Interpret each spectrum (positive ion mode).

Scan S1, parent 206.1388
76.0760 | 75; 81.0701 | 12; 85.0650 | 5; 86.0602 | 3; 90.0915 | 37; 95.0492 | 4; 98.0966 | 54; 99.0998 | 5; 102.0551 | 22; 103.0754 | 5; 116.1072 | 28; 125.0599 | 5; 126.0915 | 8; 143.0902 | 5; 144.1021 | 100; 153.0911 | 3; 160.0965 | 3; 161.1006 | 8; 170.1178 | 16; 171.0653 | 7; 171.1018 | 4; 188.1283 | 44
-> No confident match or formula. Retention 1.8 min.

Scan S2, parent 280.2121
98.0965 | 19 (C6H12N+ (loss of C7H18O5)); 114.0914 | 5 (C6H12NO+ (loss of C7H18O4)); 116.1071 | 5 (C6H14NO+ (loss of C7H16O4)); 120.0809 | 80 (C8H10N+ (loss of C5H20O5)); 133.0611 | 3; 138.1278 | 4 (C9H16N+ (loss of C4H14O5)); 156.1385 | 43; 160.1335 | 3 (C8H18NO2+ (loss of C5H12O3)); 174.1490 | 55 (C9H20NO2+ (loss of C4H10O3)); 177.1026 | 6; 204.1594 | 3; 205.0974 | 7; 218.1758 | 20 (C11H24NO3+ (loss of C2H6O2)); 262.2016 | 12 (C13H28NO4+ (loss of H2O)); 280.2125 | 100 (precursor)
-> C13H30NO5+; most likely C13H29NO5 as [M+H]+. No structure assigned. Retention 1.5 min.

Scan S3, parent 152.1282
91.0544 | 3; 99.0806 | 4; 107.0492 | 8; 110.0602 | 18; 117.0911 | 100 (C6H13O2+ (loss of H2O + NH3)); 124.0759 | 6; 134.0603 | 4; 135.1017 | 32 (C6H15O3+ (loss of NH3))
-> C6H18NO3+; most likely C6H14O3 as [M+NH4]+. No structure assigned. Retention 1.9 min.
Possible structures for C6H14O3 [M+NH4]+ (probability): Trimethylolpropane, CCC(CO)(CO)CO (0.25) | 1,1'-oxydi-2-propanol, CC(O)COCC(C)O (0.13) | 3-(3-hydroxypropoxy)propan-1-ol, OCCCOCCCO (0.03) | other (0.59)

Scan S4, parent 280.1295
98.0965 | 15 (C6H12N+ (loss of C7H6N2O4)); 114.0914 | 3; 116.1070 | 4 (C6H14NO+ (loss of C7H4N2O3)); 120.0809 | 100 (C8H10N+ (loss of C5H8N2O4)); 133.0609 | 4; 138.1278 | 3; 156.1385 | 32; 174.1491 | 41; 177.1024 | 9 (C10H13N2O+ (loss of C3H5NO3)); 205.0974 | 9 (C11H13N2O2+ (loss of C2H5NO2)); 218.1757 | 16; 262.2018 | 9; 280.1254 | 4
-> C13H18N3O4+; most likely C13H17N3O4 as [M+H]+. No structure assigned. Retention 1.5 min.
Possible structures for C13H17N3O4 [M+H]+ (probability): Phe-Gly-Gly, NC(Cc1ccccc1)C(=O)NCC(=O)NCC(=O)O (0.29) | Gly-Phe-Gly, NCC(=O)NC(Cc1ccccc1)C(=O)NCC(=O)O (0.04) | Gly-Gly-Phe, NCC(=O)NCC(=O)NC(Cc1ccccc1)C(=O)O (0.03) | other (0.64)

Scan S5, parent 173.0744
97.0650 | 2; 117.0118 | 17 (C3H5N2OS+ (loss of C4H8)); 145.0432 | 60 (C5H9N2OS+ (loss of C2H4)); 155.1069 | 2; 173.0746 | 100 (precursor)
-> Composition C7H13N2OS+; not identified further. Retention 2.0 min.

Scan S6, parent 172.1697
83.0857 | 7 (C6H11+ (loss of C4H11NO)); 90.0914 | 39 (C4H12NO+ (loss of C6H10)); 96.0808 | 2; 109.1013 | 2 (C8H13+ (loss of C2H9NO)); 112.0758 | 2; 113.0837 | 1; 114.0914 | 4 (C6H12NO+ (loss of C4H10)); 130.0864 | 2; 130.1227 | 1; 130.9664 | 2; 148.9771 | 3; 154.0851 | 2; 154.1226 | 3; 172.1697 | 100 (precursor)
-> Composition C10H22NO+; not identified further. Retention 1.9 min.

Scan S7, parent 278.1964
96.0809 | 4 (C6H10N+ (loss of C7H18O5)); 98.0965 | 21 (C6H12N+ (loss of C7H16O5)); 101.0598 | 6 (C5H9O2+ (loss of C8H19NO3)); 103.0391 | 11 (C4H7O3+ (loss of C9H21NO2)); 114.0915 | 18 (C6H12NO+ (loss of C7H16O4)); 116.1071 | 8 (C6H14NO+ (loss of C7H14O4)); 138.1277 | 3; 156.1385 | 39 (C9H18NO+ (loss of C4H10O4)); 174.1491 | 100 (C9H20NO2+ (loss of C4H8O3)); 192.1600 | 3; 216.1593 | 3; 218.1387 | 4; 218.1750 | 4 (C11H24NO3+ (loss of C2H4O2)); 236.1495 | 14 (C10H22NO5+ (loss of C3H6)); 260.1496 | 11; 260.1861 | 5 (C13H26NO4+ (loss of H2O)); 278.1968 | 53 (precursor)
-> Composition C13H28NO5+; not identified further. Class: Carboxylic acids and derivatives. Retention 2.0 min.

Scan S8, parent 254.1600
84.0809 | 10 (C5H10N+ (loss of C5H14O6)); 87.0442 | 10 (C4H7O2+ (loss of C6H17NO4)); 98.0966 | 4 (C6H12N+ (loss of C4H12O6)); 102.0915 | 100 (C5H12NO+ (loss of C5H12O5)); 163.0966 | 6 (C7H15O4+ (loss of C3H9NO2)); 174.1046 | 3; 180.0512 | 13; 192.1152 | 17; 209.1026 | 8 (C8H17O6+ (loss of C2H7N))
-> Composition C10H24NO6+; not identified further. Retention 1.8 min.

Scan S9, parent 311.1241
99.0441 | 10 (C5H7O2+); 109.0649 | 8 (C7H9O+); 119.0856 | 8 (C9H11+ (loss of C5H8N2O6)); 123.0801 | 8 (C8H11O+ (loss of C6H8N2O5)); 124.0760 | 11 (C7H10NO+ (loss of C7H9NO5)); 128.1434 | 27; 136.0759 | 50 (C8H10NO+ (loss of C6H9NO5)); 153.1022 | 25 (C8H13N2O+ (loss of C6H6O5)); 165.0546 | 9 (C9H9O3+ (loss of C5H10N2O3)); 173.0960 | 8 (C12H13O+ (loss of C2H6N2O5)); 182.0813 | 10 (C9H12NO3+ (loss of C5H7NO3)); 204.1019 | 8 (C12H14NO2+ (loss of C2H5NO4)); 220.0970 | 8 (C12H14NO3+ (loss of C2H5NO3)); 232.0972 | 9 (C13H14NO3+ (loss of CH5NO3)); 247.1076 | 11 (C13H15N2O3+ (loss of CH2O2 + H2O)); 248.0919 | 13 (C13H14NO4+ (loss of CH5NO2)); 249.1229 | 11 (C13H17N2O3+ (loss of CH2O3)); 265.1185 | 19 (C13H17N2O4+ (loss of CH2O2)); 266.1043 | 12; 275.1017 | 16; 275.1375 | 7; 276.0876 | 10 (C14H14NO5+ (loss of H2O + NH3)); 276.1235 | 8; 293.1132 | 65 (C14H17N2O5+ (loss of H2O)); 293.1501 | 18; 294.0984 | 23 (C14H16NO6+ (loss of NH3)); 294.1377 | 11; 311.1242 | 100 (precursor)
-> C14H19N2O6+; most likely C14H18N2O6 as [M+H]+. No structure assigned. Retention 1.7 min.

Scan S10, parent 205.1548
98.0965 | 57 (C6H12N+ (loss of C3H9NO3)); 120.0809 | 3; 142.0863 | 54 (C7H12NO2+ (loss of C2H9NO)); 160.0970 | 100 (C7H14NO3+ (loss of C2H7N)); 187.0778 | 4
-> Composition C9H21N2O3+; not identified further. Retention 2.0 min.

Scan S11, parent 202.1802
83.0857 | 7 (C6H11+ (loss of C5H13NO2)); 85.0650 | 2; 88.0758 | 8; 93.0700 | 4 (C7H9+ (loss of C4H15NO2)); 98.0965 | 3; 102.0914 | 59; 111.0806 | 3 (C7H11O+ (loss of C4H13NO)); 114.0915 | 7; 120.1021 | 10; 121.0650 | 3; 125.0598 | 16; 139.0754 | 21; 140.1435 | 3; 142.0863 | 2; 149.0600 | 3; 156.1020 | 5; 167.0704 | 16; 167.1069 | 4; 170.1540 | 4 (C10H20NO+ (loss of CH4O)); 184.0967 | 7; 185.0819 | 11; 202.1803 | 100 (precursor)
-> Composition C11H24NO2+; not identified further. Retention 2.1 min.

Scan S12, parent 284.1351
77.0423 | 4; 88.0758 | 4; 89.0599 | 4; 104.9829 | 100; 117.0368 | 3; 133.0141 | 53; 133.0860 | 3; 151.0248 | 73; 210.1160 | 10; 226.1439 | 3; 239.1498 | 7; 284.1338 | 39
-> Unassigned. Retention 1.8 min.

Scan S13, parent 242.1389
79.0544 | 1; 83.0493 | 1; 87.0442 | 17 (C4H7O2+ (loss of C8H13NO2)); 89.0598 | 1; 96.0809 | 6 (C6H10N+ (loss of C6H10O4)); 98.0964 | 1; 111.0440 | 1; 114.0915 | 18 (C6H12NO+ (loss of C6H8O3)); 128.0705 | 1 (C6H10NO2+ (loss of C6H10O2)); 131.0705 | 1 (C6H11O3+ (loss of C6H9NO)); 175.0967 | 19 (C8H15O4+ (loss of C4H5N)); 178.0863 | 1; 178.1226 | 3 (C11H16NO+ (loss of CH2O2 + H2O)); 179.1067 | 1; 182.1177 | 6 (C10H16NO2+ (loss of C2H4O2)); 184.1328 | 2 (C10H18NO2+ (loss of C2H2O2)); 193.1073 | 2; 196.1322 | 2; 206.1176 | 7 (C12H16NO2+ (loss of 2 H2O)); 224.0955 | 2; 224.1282 | 24 (C12H18NO3+ (loss of H2O)); 224.1646 | 2; 242.1386 | 100 (precursor)
-> Composition C12H20NO4+; not identified further. Retention 2.1 min.

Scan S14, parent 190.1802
81.0701 | 2; 86.0967 | 3 (C5H12N+ (loss of C5H12O2)); 87.0997 | 2; 88.0758 | 6 (C4H10NO+ (loss of C6H14O)); 98.0965 | 5 (C6H12N+ (loss of C4H12O2)); 100.1118 | 2; 105.0335 | 2; 109.1015 | 2 (C8H13+ (loss of C2H11NO2)); 114.0912 | 2; 116.1071 | 16 (C6H14NO+ (loss of C4H10O)); 118.1227 | 6 (C6H16NO+ (loss of C4H8O)); 121.9663 | 3; 127.0755 | 3; 130.0656 | 5; 130.1228 | 18 (C7H16NO+ (loss of C3H8O)); 133.1050 | 2; 137.0598 | 2; 148.0790 | 7; 155.0707 | 2; 155.1066 | 3; 158.0605 | 2; 172.0755 | 2; 172.1156 | 2; 172.1333 | 12; 172.1698 | 50 (C10H22NO+ (loss of H2O)); 190.1803 | 100 (precursor)
-> Composition C10H24NO2+; not identified further. Retention 1.8 min.

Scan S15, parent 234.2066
98.0965 | 20 (C6H12N+ (loss of C6H16O3)); 114.0914 | 6 (C6H12NO+ (loss of C6H16O2)); 116.1071 | 9 (C6H14NO+ (loss of C6H14O2)); 138.1277 | 3; 156.1385 | 36 (C9H18NO+ (loss of C3H10O2)); 174.1490 | 95 (C9H20NO2+ (loss of C3H8O)); 216.1958 | 4; 234.2065 | 100 (precursor)
-> Composition C12H28NO3+; not identified further. Class: Organooxygen compounds. Retention 1.8 min.

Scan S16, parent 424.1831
87.0555 | 18 (C3H7N2O+); 115.0503 | 27 (C4H7N2O2+); 120.0809 | 45 (C8H10N+); 133.0608 | 7 (C4H9N2O3+); 144.0809 | 5 (C10H10N+); 162.0916 | 12 (C10H12NO+); 177.1025 | 3; 190.0825 | 17 (C6H12N3O4+); 205.0977 | 4 (C11H13N2O2+); 207.1131 | 100 (C11H15N2O2+); 235.1080 | 21 (C12H15N2O3+ (loss of C6H11N3O4)); 292.1293 | 8 (C14H18N3O4+ (loss of C4H8N2O3))
-> C18H26N5O7+; most likely C18H25N5O7 as [M+H]+. No structure assigned. Class: Polypeptides. Retention 2.1 min.
Possible structures for C18H25N5O7 [M+H]+ (probability): NC(CO)C(=O)NC(Cc1ccccc1)C(=O)NCC(=O)NCC(=O)NCC(=O)O (in silico) (0.17) | other (0.83)

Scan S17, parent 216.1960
83.0857 | 4 (C6H11+ (loss of C6H15NO2)); 112.0758 | 3 (C6H10NO+ (loss of C6H16O)); 134.1177 | 47 (C6H16NO2+ (loss of C6H10)); 154.1229 | 8 (C9H16NO+ (loss of C3H10O)); 181.0862 | 3; 198.0763 | 2; 216.1961 | 100 (precursor)
-> C12H26NO2+; most likely C12H25NO2 as [M+H]+. No structure assigned. Retention 1.7 min.

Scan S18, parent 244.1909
95.0855 | 1 (C7H11+ (loss of C6H15NO3)); 98.0965 | 12 (C6H12N+ (loss of C7H14O3)); 110.0967 | 1 (C7H12N+ (loss of C6H14O3)); 111.0805 | 4 (C7H11O+ (loss of C6H15NO2)); 114.0914 | 3 (C6H12NO+ (loss of C7H14O2)); 116.1071 | 34 (C6H14NO+ (loss of C7H12O2)); 128.1071 | 4 (C7H14NO+ (loss of C6H12O2)); 134.1176 | 3 (C6H16NO2+ (loss of C7H10O)); 168.1384 | 5 (C10H18NO+ (loss of C3H8O2)); 186.1490 | 17 (C10H20NO2+ (loss of C3H6O)); 226.1801 | 4 (C13H24NO2+ (loss of H2O)); 244.1909 | 100 (precursor)
-> Composition C13H26NO3+; not identified further. Retention 2.0 min.

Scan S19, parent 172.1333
83.0857 | 17 (C6H11+ (loss of C3H7NO2)); 90.0914 | 100 (C4H12NO+ (loss of C5H6O)); 96.0808 | 4; 109.1012 | 6 (C8H13+ (loss of CH5NO2)); 112.0759 | 5 (C6H10NO+ (loss of C3H8O)); 113.0836 | 3; 114.0914 | 11 (C6H12NO+ (loss of C3H6O)); 130.0865 | 4; 130.9666 | 5; 137.0599 | 4; 148.9771 | 7; 154.0856 | 4; 154.1227 | 8 (C9H16NO+ (loss of H2O)); 172.1336 | 67 (precursor)
-> Composition C9H18NO2+; not identified further. Retention 1.8 min.

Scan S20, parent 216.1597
83.0857 | 9 (C6H11+ (loss of C5H11NO3)); 112.0758 | 17 (C6H10NO+ (loss of C5H12O2)); 114.0913 | 3; 134.1177 | 100 (C6H16NO2+ (loss of C5H6O)); 141.0551 | 4; 154.1228 | 52 (C9H16NO+ (loss of C2H6O2)); 156.1385 | 4; 170.0808 | 4; 181.0860 | 11; 198.0756 | 3; 199.0954 | 4; 216.1609 | 64 (precursor)
-> Composition C11H22NO3+; not identified further. Retention 1.6 min.

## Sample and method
Source given for the study: environmental samples
Instrument: Q Exactive
Preparation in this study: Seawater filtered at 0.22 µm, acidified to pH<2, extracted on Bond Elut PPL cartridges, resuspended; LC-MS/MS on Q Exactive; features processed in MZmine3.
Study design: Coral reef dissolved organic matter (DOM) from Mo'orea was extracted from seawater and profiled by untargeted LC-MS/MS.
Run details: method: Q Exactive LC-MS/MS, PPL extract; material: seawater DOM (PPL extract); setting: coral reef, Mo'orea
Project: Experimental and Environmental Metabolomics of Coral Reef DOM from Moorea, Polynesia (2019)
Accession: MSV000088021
